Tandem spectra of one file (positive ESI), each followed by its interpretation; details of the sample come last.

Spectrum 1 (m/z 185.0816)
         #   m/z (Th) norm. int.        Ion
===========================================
         1    97.9674        8.3
         2   105.9335        8.3
         3   109.0646       10.7   C7H9O+
         4   122.1022        9.1
         5   123.0046        8.7
         6   123.0377        9.1
         7   124.9860        8.3
         8   125.0601       17.4  C7H9O2+
         9   126.0619        8.7
        10   127.0393       17.8  C6H7O3+
        11   128.0631        9.1
        12   133.0562        8.7
        13   134.0257        9.9
        14   141.9563        8.7
        15   153.0534      100.0  C8H9O3+
        16   154.0604       55.4
        17   156.0400       14.9
        18   166.0810        8.7
        19   171.0611       10.7
        20   181.9464        8.7
        21   183.1034       16.5
        22   185.0788       64.1 C9H13O4+ (precursor)
Assignment: Ion C9H13O4+, likely [M+H]+ of C9H12O4; structure open. Retention 2.2 min.
Ranked candidates for C9H12O4 [M+H]+: 3,4,5-Trimethoxyphenol, COc1cc(O)cc(OC)c1OC 12%; 2,4,6-Trimethoxyphenol, COc1cc(OC)c(O)c(OC)c1 6%; methyl 2-acetyl-5-methyl-2,3-dihydrofuran-4-carboxylate, COC(=O)C1=C(C)OC(C(C)=O)C1 4%; not listed 78%

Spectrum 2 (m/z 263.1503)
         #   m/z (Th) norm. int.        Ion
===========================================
         1    95.0496        4.5   C6H7O+
         2    97.0604        5.3
         3    97.1009        8.1   C7H13+
         4   107.0840        6.7   C8H11+
         5   125.0945       38.5  C8H13O+
         6   126.0978        7.7
         7   143.1059        8.3 C8H15O2+
         8   171.0998       38.7 C9H15O3+
         9   172.1041        9.2
        10   182.1079       21.8
        11   189.1114       52.5 C9H17O4+
        12   192.1451        5.5
        13   204.0022        4.7
        14   209.1540       16.3
        15   210.1559        7.3
        16   217.0490        5.9
        17   227.1278       71.9 C12H19O4+
        18   227.1631       13.2
        19   228.1273       20.4
        20   245.1370      100.0 C12H21O5+
        21   245.1805        4.9
        22   246.1411       22.2
Assignment: Ion C12H23O6+, likely [M+H]+ of C12H22O6; structure open. Likely class: Hydroxy acids and derivatives. Retention 3.0 min.

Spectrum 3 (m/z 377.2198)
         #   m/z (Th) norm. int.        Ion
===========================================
         1    97.0999       10.3   C7H13+
         2   107.0833        2.2
         3   125.0951       11.4  C8H13O+
         4   153.0900        2.6
         5   155.1050        2.4
         6   171.1003      100.0 C9H15O3+
         7   172.1023        8.9
         8   173.1063        2.2
         9   179.0707        4.8 C10H11O3+
        10   181.0487        3.5
        11   183.0342        2.4
        12   185.1139        2.3
        13   189.1110       92.9 C9H17O4+
        14   190.1137       13.0
        15   193.0858        2.5
        16   207.0774        2.3
        17   233.0923        2.4
        18   248.1362        9.3
        19   321.1642        2.3
        20   323.1555        2.3
        21   359.1224        2.5
        22   375.1791        3.5
Assignment: Composition C18H33O8+; not identified further. Likely class: Fatty Acyls. Retention 3.1 min.

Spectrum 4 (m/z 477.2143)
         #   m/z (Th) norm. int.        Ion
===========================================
         1   151.0352        7.2
         2   199.0749        9.4 C13H11O2+
         3   210.0719       10.2
         4   211.0719       17.1 C14H11O2+
         5   219.0816       10.2 C16H11O+
         6   223.0752       11.8 C15H11O2+
         7   225.0880        6.0 C15H13O2+
         8   233.0879        8.0
         9   237.0901       21.1 C16H13O2+
        10   238.0974        7.4
        11   251.1372        7.6
        12   261.1205        9.0
        13   265.1328        9.8
        14   279.1367       92.6 C19H19O2+
        15   280.1440       34.3
        16   281.1465        6.2
        17   297.1478      100.0 C19H21O3+
        18   298.1523       20.7
        19   299.1526        9.4
        20   314.1593        6.2
        21   369.1438        6.0
        22   405.1735        6.6
Assignment: Ion C25H33O9+, likely [M+H]+ of C25H32O9; structure open. Retention 3.3 min.

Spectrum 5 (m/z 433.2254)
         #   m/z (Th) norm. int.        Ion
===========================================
         1   107.0485       40.7   C7H7O+
         2   108.0509        7.8
         3   131.0479       42.3   C9H7O+
         4   133.0639       21.9   C9H9O+
         5   149.0568        9.6
         6   159.0800       19.5 C11H11O+
         7   171.0778        9.8 C12H11O+
         8   173.0920        8.5
         9   187.1100       30.0 C13H15O+
        10   189.1270       11.0 C13H17O+
        11   203.0724       11.2
        12   213.0904        7.8 C14H13O2+
        13   213.1259       12.8 C15H17O+
        14   241.1185        8.7 C16H17O2+
        15   307.1685      100.0 C21H23O2+
        16   308.1685       29.1
        17   309.1767        8.5
        18   349.1781       23.9 C23H25O3+
        19   350.1859       12.8
        20   361.1802       37.6 C24H25O3+
        21   362.1843       13.0
        22   379.1905       13.6 C24H27O4+
Assignment: Ion C24H33O7+, likely [M+H]+ of C24H32O7; structure open. Retention 3.6 min.

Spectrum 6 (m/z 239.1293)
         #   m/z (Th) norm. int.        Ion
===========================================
         1   105.0325       49.8   C7H5O+
         2   106.0369        2.7
         3   163.0741      100.0 C10H11O2+
         4   164.0779       11.9
Assignment: Ion C13H19O4+, likely [M+H]+ of C13H18O4; structure open. Likely class: Benzene and substituted derivatives. Retention 4.0 min.
Ranked candidates for C13H18O4 [M+H]+: 1-(2-hydroxypropoxy)propan-2-yl benzoate, CC(O)COCC(C)OC(=O)c1ccccc1 30%; 3-(3-hydroxypropoxy)propyl benzoate, O=C(OCCCOCCCO)c1ccccc1 12%; 2-(2-hydroxypropoxy)propyl benzoate, CC(O)COC(C)COC(=O)c1ccccc1 6%; 1-(1-hydroxypropan-2-yloxy)propan-2-yl benzoate, CC(CO)OCC(C)OC(=O)c1ccccc1 6%; 2-(1-hydroxypropan-2-yloxy)propyl benzoate, CC(CO)OC(C)COC(=O)c1ccccc1 3%; not listed 43%

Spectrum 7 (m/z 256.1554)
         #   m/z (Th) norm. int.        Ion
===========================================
         1    95.0882        2.3
         2   105.0329       23.9   C7H5O+
         3   106.0326        8.9
         4   115.0729        2.4
         5   118.0046        2.2
         6   123.0446        2.4
         7   159.1422        2.3
         8   163.0747      100.0 C10H11O2+
         9   163.1042        2.2
        10   164.0765       17.0
        11   165.0838        3.3
        12   171.1069        2.4
        13   205.1279        2.5
        14   206.1828        2.4
        15   234.9993        2.1
        16   236.0794        2.7
        17   240.1222        2.7
Assignment: Ion C13H22NO4+, likely [M+NH4]+ of C13H18O4; structure open. Likely class: Benzene and substituted derivatives. Retention 4.0 min.
Ranked candidates for C13H18O4 [M+NH4]+: 1-(2-hydroxypropoxy)propan-2-yl benzoate, CC(O)COCC(C)OC(=O)c1ccccc1 28%; 1-(1-hydroxypropan-2-yloxy)propan-2-yl benzoate, CC(CO)OCC(C)OC(=O)c1ccccc1 9%; 2-(2-hydroxypropoxy)propyl benzoate, CC(O)COC(C)COC(=O)c1ccccc1 7%; 2-(1-hydroxypropan-2-yloxy)propyl benzoate, CC(CO)OC(C)COC(=O)c1ccccc1 3%; not listed 53%

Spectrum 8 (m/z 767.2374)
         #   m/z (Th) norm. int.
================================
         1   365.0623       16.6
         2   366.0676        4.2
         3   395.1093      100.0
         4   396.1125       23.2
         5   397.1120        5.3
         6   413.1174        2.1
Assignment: Composition C40H40NaO14+; not identified further. Likely class: Flavonoids. Retention 4.9 min.
Ranked candidates for C20H20O7 [2M+Na]+: Tangeritin, COc1ccc(-c2cc(=O)c3c(OC)c(OC)c(OC)c(OC)c3o2)cc1 30%; 5,6,7,8-tetramethoxy-2-(2-methoxyphenyl)chromen-4-one, COc1ccccc1-c1cc(=O)c2c(OC)c(OC)c(OC)c(OC)c2o1 4%; not listed 66%

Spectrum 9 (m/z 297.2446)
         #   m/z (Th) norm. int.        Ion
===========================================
         1   105.0675        7.0    C8H9+
         2   106.0357        7.0
         3   107.0824        6.7
         4   123.1178       13.7   C9H15+
         5   137.0600        7.3  C8H9O2+
         6   139.1120        9.8  C9H15O+
         7   140.1085        7.3
         8   141.1264       17.7  C9H17O+
         9   153.1258       12.2 C10H17O+
        10   161.0926       13.4
        11   169.1539       17.1
        12   183.1360      100.0 C11H19O2+
        13   183.1768        7.0
        14   184.1117        7.3
        15   184.1399       24.4
        16   200.0710        7.0
        17   239.2310       14.9
        18   251.2352       43.6 C17H31O+
        19   252.2340       18.0
        20   257.2442       24.1
        21   261.2140       11.0
        22   279.2299       17.1 C18H31O2+
Assignment: Composition C18H33O3+; not identified further. Retention 6.4 min.

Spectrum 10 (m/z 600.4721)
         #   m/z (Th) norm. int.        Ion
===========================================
         1   117.0886        3.2 C6H13O2+
         2   121.1024        2.1   C9H13+
         3   133.0848        5.3 C6H13O3+
         4   133.9359        1.9
         5   135.1073        2.2
         6   161.1230        2.0
         7   173.1511        2.3 C10H21O2+
         8   177.1116        7.7 C8H17O4+
         9   221.1366        5.2 C10H21O5+
        10   257.2454       11.0 C16H33O2+
        11   265.1644        2.7 C12H25O6+
        12   301.2741        9.4 C18H37O3+
        13   309.1850        2.8
        14   415.2503        6.2 C18H39O10+
        15   451.3654        2.5 C24H51O7+
        16   539.4120        3.2 C28H59O9+
        17   583.4391       31.3 C30H63O10+
        18   584.4384       14.2 C29H62NO10+
        19   585.4534        3.3
        20   588.3813        2.2
        21   594.4104        2.2
        22   600.4664      100.0 C30H66NO10+ (precursor)
Assignment: Composition C30H66NO10+; not identified further. Likely class: Organooxygen compounds. Retention 6.6 min.

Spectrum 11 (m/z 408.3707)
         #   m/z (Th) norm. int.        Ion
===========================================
         1   105.0696        7.7    C8H9+
         2   107.0660        9.1
         3   133.0840       31.3
         4   134.0842       11.5
         5   177.1131       20.6
         6   195.1216       48.1 C8H19O5+
         7   196.1220       11.5
         8   197.1292        6.6
         9   197.2186        6.6
        10   221.1414        6.6
        11   241.2519        6.6
        12   255.0592        7.0
        13   259.2645        6.6 C16H35O2+
        14   285.2805        9.8
        15   303.2961        7.3
        16   328.3191        7.7 C20H42NO2+
        17   329.3181        7.0
        18   362.7524        7.7
        19   391.3403      100.0 C22H47O5+
        20   391.8178        7.3
        21   392.3388       28.9 C21H46NO5+
        22   405.2670        8.4
Assignment: Composition C22H50NO5+; not identified further. Likely class: Organooxygen compounds. Retention 7.4 min.

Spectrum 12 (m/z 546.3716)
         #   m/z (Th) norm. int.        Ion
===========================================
         1   124.9838        8.1
         2   233.1865        7.7 C16H25O+
         3   239.1512       16.5
         4   263.2397        9.3
         5   280.2674        9.7
         6   299.2894       10.5 C19H39O2+
         7   337.1078       10.1
         8   337.2994        7.7
         9   354.7804        7.7
        10   365.1344        8.5
        11   396.1832        8.1
        12   398.3072        7.7 C23H44NO2S+
        13   449.3802      100.0 C25H53O6+
        14   450.3807       43.9
        15   451.3893        5.2
        16   466.4078       28.2
        17   467.4146        9.3
        18   500.8471        8.1
        19   543.3874       13.3
        20   544.4423        9.7
Assignment: Composition C25H56NO9S+; not identified further. Retention 8.0 min.

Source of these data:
Organism or sample type: Homo sapiens
Instrument: maXis
This injection: material: skin swab
Study: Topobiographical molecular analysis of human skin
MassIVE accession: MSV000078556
